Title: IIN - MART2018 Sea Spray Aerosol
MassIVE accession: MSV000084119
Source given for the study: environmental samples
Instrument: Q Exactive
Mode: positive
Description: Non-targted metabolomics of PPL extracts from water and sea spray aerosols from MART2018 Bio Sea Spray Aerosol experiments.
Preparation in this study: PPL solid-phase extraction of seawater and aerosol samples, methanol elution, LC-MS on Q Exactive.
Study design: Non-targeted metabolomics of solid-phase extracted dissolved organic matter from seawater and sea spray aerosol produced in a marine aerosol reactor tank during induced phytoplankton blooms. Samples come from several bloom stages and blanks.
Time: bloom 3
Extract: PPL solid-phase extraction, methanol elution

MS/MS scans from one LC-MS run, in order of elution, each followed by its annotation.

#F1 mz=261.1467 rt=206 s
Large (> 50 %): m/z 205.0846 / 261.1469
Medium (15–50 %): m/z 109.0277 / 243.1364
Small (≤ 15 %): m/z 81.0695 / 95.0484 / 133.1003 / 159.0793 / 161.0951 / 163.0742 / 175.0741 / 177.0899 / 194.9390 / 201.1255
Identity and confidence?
The ion is C16H21O3+. Estimated probability 1.00.
Fragment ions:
261.1469 = C16H21O3+ precursor
243.1364 = C16H19O2+ (loss of H2O)
205.0846 = C12H13O3+ (loss of C4H8)
177.0899 = C11H13O2+ (loss of C5H8O)
175.0741 = C11H11O2+ (loss of C5H10O)
163.0742 = C10H11O2+ (loss of C6H10O)
161.0951 = C11H13O+
133.1003 = C10H13+
109.0277 = C6H5O2+
95.0484 = C6H7O+

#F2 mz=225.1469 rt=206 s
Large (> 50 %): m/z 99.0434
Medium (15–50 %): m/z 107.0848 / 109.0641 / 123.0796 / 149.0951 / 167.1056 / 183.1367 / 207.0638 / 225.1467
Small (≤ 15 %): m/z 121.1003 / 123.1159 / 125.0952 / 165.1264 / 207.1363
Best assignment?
The ion is C13H21O3+. Estimated probability 1.00.
Fragment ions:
225.1467 = C13H21O3+ precursor
207.1363 = C13H19O2+ (loss of H2O)
183.1367 = C11H19O2+ (loss of C2H2O)
167.1056 = C10H15O2+ (loss of C3H6O)
165.1264 = C11H17O+ (loss of C2H4O2)
149.0951 = C10H13O+ (loss of C3H8O2)
125.0952 = C8H13O+
123.1159 = C9H15+
123.0796 = C8H11O+
121.1003 = C9H13+
109.0641 = C7H9O+
107.0848 = C8H11+
99.0434 = C5H7O2+

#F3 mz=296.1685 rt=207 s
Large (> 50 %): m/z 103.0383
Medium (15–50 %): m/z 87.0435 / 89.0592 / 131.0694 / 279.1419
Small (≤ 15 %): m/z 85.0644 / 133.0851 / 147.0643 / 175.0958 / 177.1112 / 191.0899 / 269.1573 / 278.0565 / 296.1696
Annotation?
The ion is C12H26NO7+. Estimated probability 0.91.
Fragment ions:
296.1696 = C12H26NO7+ precursor
279.1419 = C12H23O7+ (loss of NH3)
269.1573 = C11H25O7+ (loss of HCN)
191.0899 = C8H15O5+
177.1112 = C8H17O4+
175.0958 = C8H15O4+
147.0643 = C6H11O4+
133.0851 = C6H13O3+
131.0694 = C6H11O3+
103.0383 = C4H7O3+
89.0592 = C4H9O2+
87.0435 = C4H7O2+
85.0644 = C5H9O+

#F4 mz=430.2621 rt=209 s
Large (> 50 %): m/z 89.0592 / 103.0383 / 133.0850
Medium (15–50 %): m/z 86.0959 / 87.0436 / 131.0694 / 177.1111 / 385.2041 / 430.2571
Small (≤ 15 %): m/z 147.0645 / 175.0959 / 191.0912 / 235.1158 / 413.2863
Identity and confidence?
C18H40NO10+; most likely C18H36O10 as [M+NH4]+. No structure assigned. Estimated probability 0.92.
Chance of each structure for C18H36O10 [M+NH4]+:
CCOC(=O)COCCOCCOCCOCCOCCOCCOCCO 0.35
COC(=O)CCOCCOCCOCCOCCOCCOCCOCCO 0.13
something else 0.52
Fragment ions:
430.2571 = C18H40NO10+ precursor
385.2041 = C16H33O10+ (loss of C2H7N)
235.1158 = C10H19O6+
177.1111 = C8H17O4+
175.0959 = C8H15O4+
147.0645 = C6H11O4+
133.0850 = C6H13O3+
131.0694 = C6H11O3+
103.0383 = C4H7O3+
89.0592 = C4H9O2+
87.0436 = C4H7O2+

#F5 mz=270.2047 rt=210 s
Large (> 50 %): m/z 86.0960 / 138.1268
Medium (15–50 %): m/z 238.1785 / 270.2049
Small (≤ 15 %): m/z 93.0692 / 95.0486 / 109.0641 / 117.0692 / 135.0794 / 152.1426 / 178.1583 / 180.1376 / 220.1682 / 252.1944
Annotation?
The ion is C15H28NO3+. Estimated probability 0.98.
Fragment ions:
270.2049 = C15H28NO3+ precursor
252.1944 = C15H26NO2+ (loss of H2O)
238.1785 = C14H24NO2+ (loss of CH4O)
220.1682 = C14H22NO+ (loss of CH6O2)
138.1268 = C9H16N+
135.0794 = C9H11O+
95.0486 = C6H7O+
86.0960 = C5H12N+

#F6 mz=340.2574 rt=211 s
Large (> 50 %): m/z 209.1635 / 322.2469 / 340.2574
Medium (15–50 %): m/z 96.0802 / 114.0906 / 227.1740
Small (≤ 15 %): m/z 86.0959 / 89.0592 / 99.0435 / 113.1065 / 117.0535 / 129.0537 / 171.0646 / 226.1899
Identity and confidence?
The ion is C18H34N3O3+. Likely class: Lactams. Estimated probability 0.99.
Fragment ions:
340.2574 = C18H34N3O3+ precursor
322.2469 = C18H32N3O2+ (loss of H2O)
227.1740 = C12H23N2O2+
226.1899 = C12H24N3O+
209.1635 = C12H21N2O+
114.0906 = C6H12NO+
113.1065 = C6H13N2+
96.0802 = C6H10N+
86.0959 = C5H12N+

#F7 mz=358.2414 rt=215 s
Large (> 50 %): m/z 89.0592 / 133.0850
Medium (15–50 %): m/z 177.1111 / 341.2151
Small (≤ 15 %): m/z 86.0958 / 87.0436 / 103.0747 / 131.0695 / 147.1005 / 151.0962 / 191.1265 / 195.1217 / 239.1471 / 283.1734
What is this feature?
C15H36NO8+; most likely C15H32O8 as [M+NH4]+. No structure assigned. Likely class: Organooxygen compounds. Estimated probability 0.99.
Chance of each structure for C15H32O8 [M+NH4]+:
COCCOCCOCCOCCOCCOCCOCCO 0.30
OCCCOCCOCCOCCOCCOCCOCCO 0.19
CC(O)COCCOCCOCCOCCOCCOCCO 0.17
CC(CO)OCCOCCOCCOCCOCCOCCO (in silico) 0.03
something else 0.31
Fragment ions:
341.2151 = C15H33O8+ (loss of NH3)
239.1471 = C10H23O6+
195.1217 = C8H19O5+
177.1111 = C8H17O4+
147.1005 = C7H15O3+
133.0850 = C6H13O3+
103.0747 = C5H11O2+
89.0592 = C4H9O2+
87.0436 = C4H7O2+

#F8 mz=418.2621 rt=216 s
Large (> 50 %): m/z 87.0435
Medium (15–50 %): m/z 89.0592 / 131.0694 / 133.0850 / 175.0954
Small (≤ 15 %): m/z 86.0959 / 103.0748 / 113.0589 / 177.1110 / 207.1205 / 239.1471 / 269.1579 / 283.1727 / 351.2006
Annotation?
C17H40NO10+; most likely C17H36O10 as [M+NH4]+. No structure assigned. Estimated probability 0.92.
Fragment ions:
283.1727 = C12H27O7+
269.1579 = C11H25O7+
239.1471 = C10H23O6+
207.1205 = C9H19O5+
177.1110 = C8H17O4+
175.0954 = C8H15O4+
133.0850 = C6H13O3+
131.0694 = C6H11O3+
113.0589 = C6H9O2+
103.0748 = C5H11O2+
89.0592 = C4H9O2+
87.0435 = C4H7O2+
